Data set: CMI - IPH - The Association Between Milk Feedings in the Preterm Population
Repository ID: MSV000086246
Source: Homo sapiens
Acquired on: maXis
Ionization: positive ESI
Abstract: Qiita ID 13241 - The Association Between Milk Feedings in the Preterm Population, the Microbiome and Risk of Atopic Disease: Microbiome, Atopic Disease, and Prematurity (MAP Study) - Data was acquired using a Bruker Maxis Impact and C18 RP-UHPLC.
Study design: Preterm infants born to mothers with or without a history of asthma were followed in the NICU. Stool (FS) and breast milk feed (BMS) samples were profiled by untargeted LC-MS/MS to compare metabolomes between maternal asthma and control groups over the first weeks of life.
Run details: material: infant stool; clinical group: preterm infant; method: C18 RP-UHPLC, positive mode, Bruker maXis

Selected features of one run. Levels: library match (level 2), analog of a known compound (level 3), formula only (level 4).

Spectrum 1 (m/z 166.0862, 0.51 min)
120.081/1.00 "C8H10N+ phenylalanine immonium"
103.054/0.77 "C8H7+ (CH5NO2 lost)"
91.055/0.11 "C7H7+ benzyl/tropylium"
79.054/0.07 "C6H7+ from *c1ccccc1"
93.070/0.07 "C7H9+ from *Cc1ccccc1"
104.057/0.07
77.039/0.05
121.084/0.04
118.065/0.03
84.959/0.03
80.056/0.02
102.047/0.02
107.048/0.02
[M+H]+, C9H11NO2, NC(Cc1ccccc1)C(=O)O, Phenylalanine [level 2]. (Organic acids and derivatives > Carboxylic acids and derivatives)

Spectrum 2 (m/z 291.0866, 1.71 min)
139.038/1.00 "C7H7O3+ (C8H8O3 lost)"
123.044/0.52 "C7H7O2+ (C8H8O4 lost)"
147.044/0.20 "C9H7O2+ (C6H8O4 lost)"
161.060/0.17 "C10H9O2+ (C5H6O4 lost)"
119.048/0.10
207.067/0.09
148.046/0.08
165.051/0.08
105.033/0.08
111.045/0.07 "C6H7O2+ (C9H8O4 lost)"
143.048/0.07 "C10H7O+ (C5H8O5 lost)"
179.069/0.05 "C10H11O3+ (C5H4O3 lost)"
C15H14O6, seen as [M+H]+. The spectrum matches epicatechin, Oc1cc(O)c2c(c1)OC(c1ccc(O)c(O)c1)C(O)C2 (MSI level 2). Could also be 3`,4,4`,5,7-Pentahydroxyflavan (Oc1cc(O)c2c(c1)OC(c1ccc(O)c(O)c1)CC2O). (Flavonoids)

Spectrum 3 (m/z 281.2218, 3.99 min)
263.211/1.00 "C16H27N2O+ (H2O lost)"
281.222/0.75 "precursor"
264.216/0.14
151.122/0.12 "C9H15N2+ (C7H14O2 lost)"
235.216/0.12 "C15H27N2+ (CH2O2 lost)"
152.131/0.11
165.140/0.05
279.157/0.04
109.077/0.03
153.132/0.03
93.070/0.03
259.087/0.02
133.064/0.02
121.064/0.02
Likely formula C16H28N2O2 ([M+H]+, ion C16H29N2O2+).

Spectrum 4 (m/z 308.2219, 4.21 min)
308.222/1.00 "precursor"
290.211/0.81 "C18H28NO2+ (H2O lost)"
179.129/0.18
262.216/0.16 "C17H28NO+ (CH2O2 lost)"
291.215/0.12
136.076/0.11 "C8H10NO+ (C10H20O2 lost)"
122.059/0.06 "C7H8NO+ (C11H22O2 lost)"
192.140/0.05
119.085/0.05 "C9H11+ (C9H19NO3 lost)"
105.070/0.04 "C8H9+"
95.084/0.04 "C7H11+"
93.068/0.03
178.122/0.03 "C11H16NO+ (C7H14O2 lost)"
123.070/0.03
137.097/0.03
163.069/0.03
137.081/0.03
292.219/0.03
247.091/0.03
133.098/0.03
148.078/0.03
206.152/0.03
135.080/0.02
105.037/0.02
171.115/0.02
109.101/0.02
150.090/0.02
204.140/0.02
134.094/0.02
123.097/0.02
187.145/0.02
Likely formula C18H29NO3 ([M+H]+, ion C18H30NO3+).

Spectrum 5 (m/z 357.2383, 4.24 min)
84.081/1.00 "C5H10N+"
130.086/0.62 "C6H12NO2+"
275.211/0.32 "C17H27N2O+ (CH6O4 lost)"
105.034/0.26 "C7H5O+"
293.222/0.26 "C17H29N2O2+ (CH2O2 + H2O lost)"
163.074/0.24 "C10H11O2+ (C8H22N2O3 lost)"
129.103/0.15 "C6H13N2O+"
321.219/0.13 "C18H29N2O3+ (2 H2O lost)"
164.095/0.12 "C9H12N2O+•"
107.086/0.11 "C8H11+"
165.101/0.10
147.116/0.10 "C11H15+"
248.201/0.10 "C16H26NO+ (C2H7NO4 lost)"
165.125/0.08
355.274/0.08
133.100/0.08 "C10H13+"
150.092/0.08 "C9H12NO+"
105.070/0.07 "C8H9+"
123.042/0.07
193.123/0.07 "C12H17O2+ (C6H16N2O3 lost)"
111.082/0.07
85.084/0.07
131.087/0.07
131.002/0.07
294.222/0.07
276.197/0.06 "C17H26NO2+ (CH7NO3 lost)"
210.151/0.06
265.082/0.06
95.049/0.06 "C6H7O+"
91.053/0.05
Likely formula C18H32N2O5 ([M+H]+, ion C18H33N2O5+). Likely class: Carboxylic acids and derivatives.

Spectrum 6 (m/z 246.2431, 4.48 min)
246.243/1.00 "precursor"
228.233/0.19 "C14H30NO+ (H2O lost)"
88.076/0.15
106.086/0.13
120.079/0.07
154.074/0.05
70.066/0.05
109.100/0.04 "C8H13+ (C6H19NO2 lost)"
244.203/0.04
102.094/0.04
105.033/0.04
131.004/0.04
172.112/0.03
Composition C14H32NO2+; not identified further.

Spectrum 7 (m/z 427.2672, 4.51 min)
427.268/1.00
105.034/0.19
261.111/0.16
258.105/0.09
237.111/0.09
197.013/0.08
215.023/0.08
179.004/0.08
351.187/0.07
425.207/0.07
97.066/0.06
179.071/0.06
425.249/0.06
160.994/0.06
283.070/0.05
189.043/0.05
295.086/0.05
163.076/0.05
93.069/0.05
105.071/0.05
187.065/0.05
Not annotated.

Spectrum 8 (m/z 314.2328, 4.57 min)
149.060/1.00 "C9H9O2+ (C8H23NO2 lost)"
85.028/0.68 "C4H5O2+"
105.033/0.48 "C7H5O+"
150.063/0.18
314.232/0.12 "precursor"
135.116/0.06 "C10H15+ (C7H17NO4 lost)"
144.101/0.06
215.022/0.05
255.159/0.05 "C14H23O4+ (C3H9N lost)"
77.039/0.05 "C6H5+"
97.064/0.03
86.033/0.03
197.011/0.03
121.063/0.03
153.129/0.03
106.037/0.03
137.097/0.03
139.010/0.03
158.015/0.02
109.099/0.02
123.080/0.02
Level 3: CAR 10:1 | C17H31NO4 | [M+H]+.
